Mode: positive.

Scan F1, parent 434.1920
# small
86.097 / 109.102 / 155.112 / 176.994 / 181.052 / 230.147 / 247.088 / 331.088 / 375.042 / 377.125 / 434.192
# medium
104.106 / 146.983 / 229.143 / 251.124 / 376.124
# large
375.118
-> Ion C17H34NNaO8P+, likely [M+Na]+ of C17H34NO8P; structure open. RT = 213 s.
Assigned peaks: 146.983: C2H5NaO4P+; 229.143: C12H21O4+; 375.118: C14H25NaO8P+ loss of C3H9N; 434.192: C17H34NNaO8P+ precursor

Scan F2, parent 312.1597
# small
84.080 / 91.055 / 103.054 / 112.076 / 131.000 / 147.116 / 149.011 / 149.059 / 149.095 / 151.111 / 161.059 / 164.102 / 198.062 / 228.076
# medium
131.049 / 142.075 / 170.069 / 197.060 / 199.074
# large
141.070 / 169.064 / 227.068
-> Ion formula C19H22NO3+; adduct and structure open. Likely class: Benzodioxoles. RT = 396 s.
Assigned peaks: 91.055: C7H7+; 103.054: C8H7+; 112.076: C6H10NO+; 131.049: C9H7O+ loss of C10H15NO2; 141.070: C11H9+ loss of C8H13NO3; 147.116: C11H15+ loss of C8H7NO3; 149.095: C10H13O+ loss of C9H9NO2; 161.059: C10H9O2+ loss of C9H13NO; 169.064: C12H9O+ loss of C7H13NO2; 197.060: C13H9O2+ loss of C6H13NO

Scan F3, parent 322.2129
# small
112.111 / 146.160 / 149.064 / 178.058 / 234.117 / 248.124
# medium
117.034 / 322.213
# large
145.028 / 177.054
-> Ion C17H28N3O3+, likely [M+H]+ of C17H27N3O3; structure open. Likely class: Phenols. RT = 55 s.
Chance of each structure for C17H27N3O3 [M+H]+: COc1cc(C=CC(=O)NCCCCNCCCN)ccc1O, p=30%; COc1cc(C=CC(=O)NCCCNCCCCN)ccc1O (in silico), p=7%; none of these, p=63%
Assigned peaks: 117.034: C8H5O+; 145.028: C9H5O2+ loss of C8H23N3O; 177.054: C10H9O3+ loss of C7H19N3; 322.213: C17H28N3O3+ precursor

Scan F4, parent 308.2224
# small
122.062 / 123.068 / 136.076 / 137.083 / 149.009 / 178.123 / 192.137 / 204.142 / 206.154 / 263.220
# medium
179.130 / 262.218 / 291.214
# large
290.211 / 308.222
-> Ion C18H30NO3+, likely [M+H]+ of C18H29NO3; structure open. Likely class: Pyridines and derivatives. RT = 283 s.
Assigned peaks: 136.076: C8H10NO+ loss of C10H20O2; 178.123: C11H16NO+ loss of C7H14O2; 179.130: C11H17NO+•; 262.218: C17H28NO+ loss of CH2O2; 290.211: C18H28NO2+ loss of H2O; 308.222: C18H30NO3+ precursor

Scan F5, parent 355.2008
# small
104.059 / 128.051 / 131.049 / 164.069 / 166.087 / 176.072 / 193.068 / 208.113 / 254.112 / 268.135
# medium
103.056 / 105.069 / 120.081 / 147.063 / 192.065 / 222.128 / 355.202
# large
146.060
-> Ion formula C21H27N2O3+; adduct and structure open. RT = 231 s.
Assigned peaks: 105.069: C8H9+; 120.081: C8H10N+; 131.049: C9H7O+; 146.060: C9H8NO+; 166.087: C9H12NO2+ loss of C12H15NO; 192.065: C10H10NO3+ loss of C11H17N; 208.113: C15H14N+ loss of C6H13NO3; 222.128: C16H16N+ loss of C5H11NO3; 355.202: C21H27N2O3+ precursor

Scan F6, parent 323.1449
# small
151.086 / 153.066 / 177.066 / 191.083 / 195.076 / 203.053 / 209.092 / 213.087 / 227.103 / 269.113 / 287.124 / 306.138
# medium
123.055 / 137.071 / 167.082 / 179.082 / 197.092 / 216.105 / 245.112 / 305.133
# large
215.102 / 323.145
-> Ion C12H23N2O8+, likely [M+H]+ of C12H22N2O8; structure open. RT = 15 s.
Assigned peaks: 123.055: C6H7N2O+; 137.071: C7H9N2O+ loss of C5H14O7; 151.086: C8H11N2O+ loss of C4H12O7; 153.066: C7H9N2O2+ loss of C5H14O6; 167.082: C8H11N2O2+ loss of C4H12O6; 177.066: C9H9N2O2+ loss of C3H14O6; 179.082: C9H11N2O2+ loss of C3H12O6; 191.083: C10H11N2O2+ loss of C2H12O6; 195.076: C9H11N2O3+ loss of C3H12O5; 197.092: C9H13N2O3+ loss of C3H10O5; 209.092: C10H13N2O3+ loss of C2H10O5; 213.087: C9H13N2O4+ loss of C3H10O4; 215.102: C9H15N2O4+ loss of C3H8O4; 227.103: C10H15N2O4+ loss of C2H8O4; 269.113: C12H17N2O5+ loss of 3 H2O; 287.124: C12H19N2O6+ loss of 2 H2O; 323.145: C12H23N2O8+ precursor

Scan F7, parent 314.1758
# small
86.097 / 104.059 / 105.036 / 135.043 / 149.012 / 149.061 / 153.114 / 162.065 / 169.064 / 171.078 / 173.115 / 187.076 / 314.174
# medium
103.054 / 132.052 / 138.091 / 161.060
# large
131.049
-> Ion formula C19H24NO3+; adduct and structure open. Likely class: Benzodioxoles. RT = 390 s.
Assigned peaks: 103.054: C8H7+; 131.049: C9H7O+ loss of C10H17NO2; 135.043: C8H7O2+ loss of C11H17NO; 138.091: C8H12NO+ loss of C11H12O2; 149.061: C9H9O2+ loss of C10H15NO; 161.060: C10H9O2+ loss of C9H15NO; 169.064: C12H9O+ loss of C7H15NO2; 314.174: C19H24NO3+ precursor

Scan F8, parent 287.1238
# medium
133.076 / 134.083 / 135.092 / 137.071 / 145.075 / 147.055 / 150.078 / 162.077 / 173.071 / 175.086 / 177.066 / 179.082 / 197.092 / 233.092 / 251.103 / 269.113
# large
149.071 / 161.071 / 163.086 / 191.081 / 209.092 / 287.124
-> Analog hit: Deoxyfructosazine | OCC(O)C(O)Cc1cnc(C(O)C(O)C(O)CO)cn1 | [M+H]+ | delta -18.0106 | -H2O. 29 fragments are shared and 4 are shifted. Ion formula C12H19N2O6+. Most simply water lost: an anhydro form, or an in-source dehydration ion of the same compound, position undetermined. The scaffold is a hypothesis. RT = 21 s.
Assigned peaks: 133.076: C8H9N2+ loss of C4H10O6; 134.083: C8H10N2+•; 135.092: C8H11N2+ loss of C4H8O6; 137.071: C7H9N2O+ loss of C5H10O5; 145.075: C9H9N2+ loss of C3H10O6; 147.055: C8H7N2O+ loss of C4H12O5; 149.071: C8H9N2O+ loss of C4H10O5; 161.071: C9H9N2O+ loss of C3H10O5; 163.086: C9H11N2O+ loss of C3H8O5; 173.071: C10H9N2O+ loss of C2H10O5; 175.086: C10H11N2O+ loss of C2H8O5; 179.082: C9H11N2O2+ loss of C3H8O4; 191.081: C10H11N2O2+ loss of C2H8O4; 197.092: C9H13N2O3+ loss of C3H6O3; 209.092: C10H13N2O3+ loss of C2H6O3; 233.092: C12H13N2O3+ loss of 3 H2O; 251.103: C12H15N2O4+ loss of 2 H2O; 269.113: C12H17N2O5+ loss of H2O; 287.124: C12H19N2O6+ precursor

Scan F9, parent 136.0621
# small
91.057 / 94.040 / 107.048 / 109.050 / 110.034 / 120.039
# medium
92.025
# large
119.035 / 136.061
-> Ion formula C5H6N5+; adduct and structure open. Likely class: Imidazopyrimidines. RT = 22 s.
Assigned peaks: 92.025: C4H2N3+ loss of CH4N2; 94.040: C4H4N3+ loss of CH2N2; 109.050: C4H5N4+ loss of HCN; 119.035: C5H3N4+ loss of NH3; 136.061: C5H6N5+ precursor

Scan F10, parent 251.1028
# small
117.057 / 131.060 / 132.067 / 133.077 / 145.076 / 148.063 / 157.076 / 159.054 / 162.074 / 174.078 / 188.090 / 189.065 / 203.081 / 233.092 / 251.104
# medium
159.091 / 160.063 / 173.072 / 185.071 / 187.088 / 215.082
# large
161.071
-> Ion C12H15N2O4+, likely [M+H]+ of C12H14N2O4; structure open. RT = 177 s.
Chance of each structure for C12H14N2O4 [M+H]+: 2-(furan-2-yl)-5-(2S,3S,4-trihydroxybutyl)pyrazine, OCC(O)C(O)Cc1cnc(-c2ccco2)cn1, p=19%; OCC(O)C(O)C(O)c1cnc2ccccc2n1, p=12%; 2-(furan-2-yl)-6-(2S,3S,4-trihydroxybutyl)pyrazine, OCC(O)C(O)Cc1cncc(-c2ccco2)n1, p=9%; none of these, p=60%
Assigned peaks: 131.060: C8H7N2+ loss of C4H8O4; 145.076: C9H9N2+ loss of C3H6O4; 157.076: C10H9N2+ loss of C2H6O4; 159.091: C10H11N2+ loss of C2H4O4; 160.063: C9H8N2O+•; 161.071: C9H9N2O+ loss of C3H6O3; 173.072: C10H9N2O+ loss of C2H6O3; 185.071: C11H9N2O+ loss of CH6O3; 203.081: C11H11N2O2+ loss of CH4O2; 215.082: C12H11N2O2+ loss of 2 H2O; 233.092: C12H13N2O3+ loss of H2O; 251.104: C12H15N2O4+ precursor

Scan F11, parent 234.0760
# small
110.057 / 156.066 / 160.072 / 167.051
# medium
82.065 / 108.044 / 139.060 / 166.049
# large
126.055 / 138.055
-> Tentative composition C12H12NO4+. RT = 206 s.
Assigned peaks: 82.065: C5H8N+ loss of C7H4O4; 108.044: C6H6NO+ loss of C6H6O3; 126.055: C6H8NO2+ loss of C6H4O2; 138.055: C7H8NO2+ loss of C5H4O2; 166.049: C8H8NO3+ loss of C4H4O

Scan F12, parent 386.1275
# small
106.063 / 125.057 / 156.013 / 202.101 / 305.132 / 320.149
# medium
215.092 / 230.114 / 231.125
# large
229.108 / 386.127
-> Ion C18H20N5O3S+, likely [M+H]+ of C18H19N5O3S; structure open. RT = 352 s.
Chance of each structure for C18H19N5O3S [M+H]+: Nc1ccc(S(=O)(=O)Nc2nc3ccccc3nc2N2CCOCC2)cc1, p=11%; none of these, p=89%
Assigned peaks: 215.092: C11H11N4O+ loss of C7H9NO2S; 229.108: C12H13N4O+ loss of C6H7NO2S; 231.125: C12H15N4O+ loss of C6H5NO2S; 386.127: C18H20N5O3S+ precursor

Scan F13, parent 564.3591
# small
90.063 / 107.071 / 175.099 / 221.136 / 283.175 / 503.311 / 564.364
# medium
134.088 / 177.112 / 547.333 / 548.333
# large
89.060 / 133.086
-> Best structure, with high confidence: dodecaethylene glycol, OCCOCCOCCOCCOCCOCCOCCOCCOCCOCCOCCOCCO (C24H50O13, [M+NH4]+). RT = 229 s.
Chance of each structure for C24H50O13 [M+NH4]+: dodecaethylene glycol, OCCOCCOCCOCCOCCOCCOCCOCCOCCOCCOCCOCCO, p=94%; none of these, p=6%
Assigned peaks: 89.060: C4H9O2+ from *CCOCCO; 107.071: C4H11O3+ from *OCCOCCO; 133.086: C6H13O3+ from *CCOCCOCCO; 177.112: C8H17O4+ from *CCOCCOCCOCCO; 283.175: C12H27O7+ from *OCCOCCOCCOCCOCCOCCO; 547.333: C24H51O13+ loss of NH3; 564.364: C24H54NO13+ precursor

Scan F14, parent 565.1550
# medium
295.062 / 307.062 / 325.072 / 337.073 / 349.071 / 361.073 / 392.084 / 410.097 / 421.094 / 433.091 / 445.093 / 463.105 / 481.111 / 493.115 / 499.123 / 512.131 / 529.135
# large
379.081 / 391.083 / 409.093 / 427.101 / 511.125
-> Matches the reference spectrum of Isoschaftoside. Formula C26H28O14, ion [M+H]+, structure O=c1cc(-c2ccc(O)cc2)oc2c(C3OC(CO)C(O)C(O)C3O)c(O)c(C3OCC(O)C(O)C3O)c(O)c12. Could also be Schaftoside (O=c1cc(-c2ccc(O)cc2)oc2c(C3OCC(O)C(O)C3O)c(O)c(C3OC(CO)C(O)C(O)C3O)c(O)c12). RT = 214 s.
Assigned peaks: 325.072: C18H13O6+; 421.094: C23H17O8+ loss of C3H12O6; 427.101: C22H19O9+ loss of C4H10O5; 433.091: C24H17O8+ loss of C2H12O6; 445.093: C25H17O8+ loss of CH12O6; 493.115: C26H21O10+ loss of H8O4; 499.123: C25H23O11+ loss of CH6O3; 511.125: C26H23O11+ loss of 3 H2O; 529.135: C26H25O12+ loss of 2 H2O

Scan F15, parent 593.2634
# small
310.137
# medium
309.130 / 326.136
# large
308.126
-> Ion formula C34H38N2NaO6+; adduct and structure open. RT = 364 s.
Assigned peaks: 308.126: C17H19NNaO3+; 326.136: C17H21NNaO4+

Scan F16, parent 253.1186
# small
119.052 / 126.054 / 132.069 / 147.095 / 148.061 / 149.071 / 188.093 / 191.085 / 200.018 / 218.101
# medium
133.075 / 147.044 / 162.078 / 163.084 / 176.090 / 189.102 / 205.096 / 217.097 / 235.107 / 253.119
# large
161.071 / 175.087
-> Ion C12H17N2O4+, likely [M+H]+ of C12H16N2O4; structure open. RT = 42 s.
Chance of each structure for C12H16N2O4 [M+H]+: 1-(6-methyl-1H-benzimidazol-2-yl)butane-1,2,3,4-tetrol, Cc1ccc2nc(C(O)C(O)C(O)CO)[nH]c2c1, p=13%; none of these, p=87%
Assigned peaks: 126.054: C6H8NO2+ loss of C6H9NO2; 147.044: C9H7O2+ loss of C3H10N2O2; 148.061: C5H10NO4+ loss of C7H7N; 161.071: C9H9N2O+ loss of C3H8O3; 162.078: C9H10N2O+•; 175.087: C10H11N2O+ loss of C2H6O3; 189.102: C11H13N2O+ loss of CH2O2 + H2O; 205.096: C11H13N2O2+ loss of CH4O2; 217.097: C12H13N2O2+ loss of 2 H2O; 235.107: C12H15N2O3+ loss of H2O; 253.119: C12H17N2O4+ precursor

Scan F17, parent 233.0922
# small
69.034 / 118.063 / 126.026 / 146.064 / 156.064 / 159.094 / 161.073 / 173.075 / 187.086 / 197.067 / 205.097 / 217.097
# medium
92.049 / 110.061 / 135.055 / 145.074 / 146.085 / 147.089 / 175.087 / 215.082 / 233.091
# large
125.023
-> Ion C12H13N2O3+, likely [M+H]+ of C12H12N2O3; structure open. RT = 32 s.
Assigned peaks: 69.034: C4H5O+ loss of C8H8N2O2; 92.049: C6H6N+ loss of C6H7NO3; 125.023: C6H5O3+ loss of C6H8N2; 135.055: C7H7N2O+ loss of C5H6O2; 146.085: C9H10N2+•; 175.087: C10H11N2O+ loss of C2H2O2; 187.086: C11H11N2O+ loss of CH2O2; 205.097: C11H13N2O2+ loss of CO; 215.082: C12H11N2O2+ loss of H2O; 233.091: C12H13N2O3+ precursor

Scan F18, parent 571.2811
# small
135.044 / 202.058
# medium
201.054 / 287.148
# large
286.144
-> Ion formula C34H39N2O6+; adduct and structure open. RT = 367 s.
Assigned peaks: 201.054: C12H9O3+; 286.144: C17H20NO3+

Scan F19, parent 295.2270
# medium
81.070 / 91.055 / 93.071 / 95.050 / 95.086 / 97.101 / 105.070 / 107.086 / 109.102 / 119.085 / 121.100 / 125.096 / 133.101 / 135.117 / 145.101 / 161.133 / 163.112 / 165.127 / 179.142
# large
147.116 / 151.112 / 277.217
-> Ion formula C18H31O3+; adduct and structure open. RT = 311 s.
Assigned peaks: 81.070: C6H9+; 91.055: C7H7+; 93.071: C7H9+; 95.050: C6H7O+; 95.086: C7H11+; 97.101: C7H13+ loss of C11H18O3; 105.070: C8H9+ loss of C10H22O3; 107.086: C8H11+ loss of C10H20O3; 109.102: C8H13+ loss of C10H18O3; 119.085: C9H11+ loss of C9H20O3; 125.096: C8H13O+ loss of C10H18O2; 133.101: C10H13+ loss of C8H18O3; 135.117: C10H15+ loss of C8H16O3; 145.101: C11H13+ loss of C7H18O3; 151.112: C10H15O+ loss of C8H16O2; 161.133: C12H17+ loss of C6H14O3; 163.112: C11H15O+ loss of C7H16O2; 165.127: C11H17O+ loss of C7H14O2; 277.217: C18H29O2+ loss of H2O

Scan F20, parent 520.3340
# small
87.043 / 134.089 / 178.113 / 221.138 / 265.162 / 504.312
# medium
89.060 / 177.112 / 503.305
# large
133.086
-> Best structure, with high confidence: undecaethylene glycol, OCCOCCOCCOCCOCCOCCOCCOCCOCCOCCOCCO (C22H46O12, [M+NH4]+). RT = 224 s.
Chance of each structure for C22H46O12 [M+NH4]+: undecaethylene glycol, OCCOCCOCCOCCOCCOCCOCCOCCOCCOCCOCCO, p=94%; none of these, p=6%
Assigned peaks: 89.060: C4H9O2+ from *CCOCCO; 133.086: C6H13O3+ from *CCOCCOCCO; 177.112: C8H17O4+ from *CCOCCOCCOCCO; 221.138: C10H21O5+ from *CCOCCOCCOCCOCCO; 503.305: C22H47O12+ loss of NH3

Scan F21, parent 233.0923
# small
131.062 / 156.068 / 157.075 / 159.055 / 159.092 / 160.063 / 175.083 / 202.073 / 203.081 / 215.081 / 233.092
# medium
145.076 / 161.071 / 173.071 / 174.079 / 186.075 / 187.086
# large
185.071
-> Ion C12H13N2O3+, likely [M+H]+ of C12H12N2O3; structure open. RT = 223 s.
Assigned peaks: 145.076: C9H9N2+ loss of C3H4O3; 161.071: C9H9N2O+ loss of C3H4O2; 173.071: C10H9N2O+ loss of C2H4O2; 174.079: C10H10N2O+•; 185.071: C11H9N2O+ loss of CH4O2; 203.081: C11H11N2O2+ loss of CH2O; 233.092: C12H13N2O3+ precursor

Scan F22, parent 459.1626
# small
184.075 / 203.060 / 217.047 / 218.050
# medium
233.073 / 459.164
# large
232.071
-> Ion C22H28NaO9+, likely [M+Na]+ of C22H28O9; structure open. RT = 244 s.
Chance of each structure for C22H28O9 [M+Na]+: COc1cc(C(O)C(CO)Oc2c(OC)cc(C=CCO)cc2OC)cc(OC)c1O, p=49%; none of these, p=51%
Assigned peaks: 217.047: C10H10NaO4+; 232.071: C11H13NaO4+•; 459.164: C22H28NaO9+ precursor

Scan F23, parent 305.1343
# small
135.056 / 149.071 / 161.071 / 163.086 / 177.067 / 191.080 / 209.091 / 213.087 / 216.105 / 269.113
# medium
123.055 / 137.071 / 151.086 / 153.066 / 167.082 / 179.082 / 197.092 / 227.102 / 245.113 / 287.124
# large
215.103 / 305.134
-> Ion formula C12H21N2O7+; adduct and structure open. Likely class: Diazines. RT = 18 s.
Assigned peaks: 123.055: C6H7N2O+ loss of C6H14O6; 135.056: C7H7N2O+ loss of C5H14O6; 137.071: C7H9N2O+ loss of C5H12O6; 149.071: C8H9N2O+ loss of C4H12O6; 151.086: C8H11N2O+ loss of C4H10O6; 153.066: C7H9N2O2+ loss of C5H12O5; 161.071: C9H9N2O+ loss of C3H12O6; 163.086: C9H11N2O+ loss of C3H10O6; 167.082: C8H11N2O2+ loss of C4H10O5; 179.082: C9H11N2O2+ loss of C3H10O5; 197.092: C9H13N2O3+ loss of C3H8O4; 213.087: C9H13N2O4+ loss of C3H8O3; 215.103: C9H15N2O4+ loss of C3H6O3; 227.102: C10H15N2O4+ loss of C2H6O3; 245.113: C10H17N2O5+ loss of C2H4O2; 269.113: C12H17N2O5+ loss of 2 H2O; 287.124: C12H19N2O6+ loss of H2O; 305.134: C12H21N2O7+ precursor

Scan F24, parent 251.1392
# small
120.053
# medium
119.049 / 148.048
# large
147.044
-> Ion formula C13H19N2O3+; adduct and structure open. RT = 57 s.
Chance of each structure for C13H18N2O3 [M+H]+: NCCCCN(O)C(=O)C=Cc1ccc(O)cc1, p=6%; 1-Coumaroyl-2-hydroxyputrescine, NCCC(O)CNC(=O)C=Cc1ccc(O)cc1, p=6%; none of these, p=88%
Assigned peaks: 119.049: C8H7O+ loss of C5H12N2O2; 147.044: C9H7O2+ loss of C4H12N2O

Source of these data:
Source given for the study: food metagenome
MS platform: maXis
Study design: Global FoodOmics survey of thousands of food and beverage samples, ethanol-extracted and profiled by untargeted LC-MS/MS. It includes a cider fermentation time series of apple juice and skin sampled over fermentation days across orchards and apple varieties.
Extract: ethanol-water
Material: food
Method: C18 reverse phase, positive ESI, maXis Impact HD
Project: GFOP - Food - Plate1-26;28
